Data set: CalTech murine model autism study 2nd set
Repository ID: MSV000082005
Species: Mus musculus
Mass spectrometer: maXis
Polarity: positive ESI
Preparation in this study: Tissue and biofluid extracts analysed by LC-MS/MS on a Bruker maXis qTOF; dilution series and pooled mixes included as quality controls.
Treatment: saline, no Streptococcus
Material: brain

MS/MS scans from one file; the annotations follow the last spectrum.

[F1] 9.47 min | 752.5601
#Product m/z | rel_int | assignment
752.5586 | 1000 | precursor
361.2750 | 640 | C23H37O3+
184.0753 | 417 | C12H10NO+
392.2931 | 237 | C20H43NO4P+
570.5195 | 219 | 
694.5170 | 219 | C40H73NO6P+ (C3H6O lost)
611.5378 | 214 | C41H71O3+
389.3092 | 171 | C28H39N+•
484.2891 | 126 | 
695.5195 | 125 | 
362.2735 | 107 | 
571.5248 | 105 | 
612.5473 | 74 | C37H75NO3P+
364.2627 | 68 | 
146.9802 | 67 | 
307.2995 | 59 | C21H39O+
203.1870 | 55 | 
749.5920 | 50 | 
[F2] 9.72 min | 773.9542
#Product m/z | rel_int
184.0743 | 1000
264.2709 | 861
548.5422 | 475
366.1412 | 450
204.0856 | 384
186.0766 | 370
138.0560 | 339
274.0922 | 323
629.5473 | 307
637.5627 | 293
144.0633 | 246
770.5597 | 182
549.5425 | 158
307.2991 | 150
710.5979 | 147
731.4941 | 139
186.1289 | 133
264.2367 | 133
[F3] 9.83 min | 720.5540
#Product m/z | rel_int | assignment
184.0741 | 1000 | C5H15NO4P+
720.5523 | 342 | precursor
718.5737 | 120 | 
577.5219 | 57 | C37H69O4+
185.0822 | 45 | C9H13O4+
124.9993 | 33 | 
578.5245 | 23 | 
[F4] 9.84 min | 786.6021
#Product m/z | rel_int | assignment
184.0747 | 1000 | C5H15NO4P+
784.5876 | 203 | 
786.5990 | 166 | precursor
185.0767 | 74 | 
603.5273 | 47 | 
783.5695 | 46 | 
604.5353 | 44 | 
125.0019 | 25 | 
784.5014 | 25 | 
[F5] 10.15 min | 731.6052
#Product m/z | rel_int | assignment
184.0744 | 1000 | C5H15NO4P+
339.2914 | 283 | 
731.6077 | 200 | precursor
728.5602 | 85 | 
390.2771 | 65 | C20H41NO4P+
340.2936 | 60 | 
729.5615 | 53 | 
185.0774 | 46 | 
124.9995 | 44 | C2H6O4P+
589.5523 | 21 | 
588.5372 | 21 | 
392.2927 | 21 | 
[F6] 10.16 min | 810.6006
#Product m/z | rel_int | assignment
184.0743 | 1000 | C5H15NO4P+
810.6052 | 175 | precursor
808.5943 | 111 | 
627.5359 | 69 | C41H71O4+
807.5835 | 67 | 
806.5684 | 59 | 
186.0757 | 51 | C8H12NO4+
808.5353 | 41 | 
185.0793 | 40 | 
125.0004 | 39 | 
629.5385 | 38 | 
625.5251 | 33 | 
124.1185 | 31 | 
731.5997 | 30 | 
749.5076 | 30 | 
184.0410 | 29 | 
366.1457 | 29 | 
630.5623 | 24 | 
[F7] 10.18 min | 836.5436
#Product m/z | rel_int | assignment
651.5364 | 1000 | 
836.5443 | 490 | precursor
652.5405 | 490 | 
653.5436 | 94 | 
341.3063 | 56 | C21H41O3+
184.0734 | 33 | 
654.5493 | 29 | 
398.2723 | 26 | 
385.2779 | 21 | 
[F8] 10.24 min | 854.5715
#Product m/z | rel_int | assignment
184.0743 | 1000 | C5H15NO4P+
854.5691 | 396 | precursor
207.9986 | 135 | 
185.0778 | 65 | 
851.5278 | 31 | 
124.9978 | 31 | 
186.0770 | 30 | 
305.9833 | 27 | 
673.5220 | 25 | 
651.5332 | 23 | 
808.0098 | 23 | 
809.0288 | 20 | 
808.9906 | 20 | 
[F9] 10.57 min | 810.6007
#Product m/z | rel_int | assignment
184.0733 | 1000 | C5H15NO4P+
810.6013 | 182 | precursor
264.2679 | 139 | C18H34N+
185.0798 | 105 | 
794.6929 | 61 | 
627.5392 | 54 | 
808.5701 | 54 | 
807.5782 | 34 | 
252.2699 | 27 | 
625.5051 | 25 | 
265.2706 | 21 | 
341.3058 | 21 | 
[F10] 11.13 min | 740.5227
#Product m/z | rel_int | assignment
599.5049 | 1000 | C39H67O4+
184.0738 | 542 | C5H15NO4P+
740.5230 | 525 | precursor
600.5081 | 425 | 
313.2749 | 226 | C19H37O3+
185.0774 | 149 | 
736.5759 | 146 | 
737.5779 | 104 | 
186.0784 | 97 | 
601.5098 | 93 | 
239.2385 | 49 | C16H31O+
203.1815 | 46 | 
264.2684 | 45 | C18H34N+
314.2795 | 39 | 
125.0003 | 36 | 
282.2815 | 34 | 
330.2777 | 34 | 
119.0855 | 31 | 
[F11] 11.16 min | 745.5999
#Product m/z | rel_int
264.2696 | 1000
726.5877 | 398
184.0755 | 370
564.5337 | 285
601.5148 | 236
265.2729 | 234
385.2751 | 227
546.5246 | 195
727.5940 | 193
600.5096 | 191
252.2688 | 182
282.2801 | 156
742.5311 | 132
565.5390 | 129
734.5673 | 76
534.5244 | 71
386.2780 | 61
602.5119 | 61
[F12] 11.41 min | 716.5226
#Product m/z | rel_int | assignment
575.4995 | 1000 | 
184.0733 | 497 | C5H15NO4P+
576.5209 | 293 | 
87.0449 | 189 | C4H7O2+
716.5237 | 176 | precursor
577.5121 | 118 | 
95.0865 | 79 | C7H11+
322.7166 | 74 | 
655.1935 | 72 | 
175.1263 | 65 | 
157.1207 | 62 | 
197.1906 | 62 | C13H25O+
392.1785 | 62 | 
713.3918 | 62 | 
115.0634 | 58 | 
311.2576 | 58 | C19H35O3+
203.1285 | 55 | C10H19O4+
345.1118 | 55 | 
[F13] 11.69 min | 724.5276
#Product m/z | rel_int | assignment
361.2756 | 1000 | C23H37O3+
724.5259 | 890 | precursor
184.0740 | 568 | C5H15NO4P+
583.5129 | 354 | C39H67O3+
364.2631 | 318 | 
362.2783 | 261 | 
484.2848 | 165 | C25H43NO6P+
203.1811 | 104 | 
279.2700 | 100 | C19H35O+
147.1167 | 75 | C11H15+
95.0854 | 74 | C7H11+
584.5074 | 72 | C38H66NO3+
266.2861 | 71 | C18H36N+
129.0555 | 67 | C6H9O3+
365.2592 | 64 | 
185.0733 | 62 | 
121.1013 | 62 | C9H13+
363.2858 | 60 | 
[F14] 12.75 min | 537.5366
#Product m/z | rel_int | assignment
282.2811 | 1000 | C18H36NO+
537.5350 | 440 | precursor
299.3061 | 231 | C18H39N2O+
283.2841 | 198 | 
281.2977 | 163 | 
300.3080 | 45 | 
[F15] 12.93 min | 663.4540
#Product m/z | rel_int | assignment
663.4535 | 1000 | precursor
495.2683 | 699 | C30H40O4P+
551.3300 | 553 | C34H48O4P+
439.2054 | 492 | C26H32O4P+
607.3908 | 366 | C38H56O4P+ (C4H8 lost)
383.1436 | 324 | C22H24O4P+
496.2715 | 216 | 
327.0806 | 203 | 
608.3939 | 179 | 
552.3329 | 174 | 
440.2083 | 101 | 
384.1460 | 89 | 
251.0500 | 73 | 
328.0837 | 47 | 
609.3948 | 45 | 
307.1081 | 40 | 
497.2712 | 40 | 
147.1191 | 24 | 
[F16] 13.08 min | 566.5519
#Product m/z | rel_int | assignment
264.2704 | 1000 | C18H34N+
548.5413 | 621 | C36H70NO2+ (H2O lost)
265.2735 | 244 | 
282.2819 | 161 | 
549.5428 | 153 | 
252.2668 | 118 | 
550.5439 | 49 | 
548.4883 | 42 | 
530.5301 | 38 | 
310.3272 | 24 | 
253.2732 | 22 | 
[F17] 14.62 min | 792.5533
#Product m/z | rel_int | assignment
651.5353 | 1000 | C43H71O4+
792.5541 | 541 | precursor
652.5395 | 453 | 
184.0743 | 185 | C5H15NO4P+
653.5418 | 169 | 
790.5427 | 115 | 
603.5412 | 85 | 
354.2818 | 81 | C24H36NO+
604.5350 | 81 | 
341.3059 | 80 | C21H41O3+
605.5464 | 76 | 
185.0759 | 61 | 
310.3125 | 57 | C20H40NO+
146.9833 | 46 | 
147.1163 | 34 | 
265.2523 | 33 | 
267.2750 | 30 | 
645.4839 | 30 | 

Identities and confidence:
F1 (752.5601): Ion formula C43H79NO7P+; adduct and structure open. Likely class: Glycerophospholipids. Confidence 0.98.
F2 (773.9542): No annotation.
F3 (720.5540): Level 3: PC 31:0 | C39H78NO8P | [M+H]+.
F4 (786.6021): PC 36:2, C44H84NO8P, [M+H]+; phosphatidylcholine by its class-specific fragments. Sum composition; the individual chains are not resolved.
F5 (731.6052): Level 3: SM 36:1;O2 | C41H83N2O6P | [M+H]+.
F6 (810.6006): Level 3: PC 38:4 | C46H84NO8P | [M+H]+. Only the total of carbons and double bonds is known.
F7 (836.5436): Lipid: PS 40:6 (C46H78NO10P, [M+H]+). Sum composition; the individual chains are not resolved.
F8 (854.5715): Level 3: PC 42:10 | C50H80NO8P | [M+H]+.
F9 (810.6007): PC 38:4, C46H84NO8P, [M+H]+; phosphatidylcholine by its class-specific fragments.
F10 (740.5227): Ion formula C41H75NO8P+; adduct and structure open. Likely class: Glycerophospholipids. Confidence 1.00.
F11 (745.5999): Not annotated.
F12 (716.5226): Ion formula C39H75NO8P+; adduct and structure open. Likely class: Glycerophospholipids.
F13 (724.5276): Ion formula C41H75NO7P+; adduct and structure open. Likely class: Glycerophospholipids.
F14 (537.5366): Likely formula C34H68N2O2 ([M+H]+, ion C34H69N2O2+). Likely class: Fatty Acyls. Confidence 1.00.
Candidates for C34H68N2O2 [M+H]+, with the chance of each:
N-[2-(hexadecanoylamino)ethyl]hexadecanamide, CCCCCCCCCCCCCCCC(=O)NCCNC(=O)CCCCCCCCCCCCCCC 0.59
none of these 0.41
F15 (663.4540): [M+H]+, C42H63O4P, CC(C)(C)c1ccc(OP(=O)(Oc2ccc(C(C)(C)C)cc2C(C)(C)C)Oc2ccc(C(C)(C)C)cc2C(C)(C)C)c(C(C)(C)C)c1, Tris(2,4-di-tert-butylphenyl)phosphate [level 2]. (Organic acids and derivatives > Organic phosphoric acids and derivatives)
F16 (566.5519): ceramide; Cer 18:1;O2/18:0; C36H71NO3; [M+H]+. Double-bond positions are not determined.
F17 (792.5533): Ion formula C45H79NO8P+; adduct and structure open. Likely class: Glycerophospholipids. Confidence 1.00.
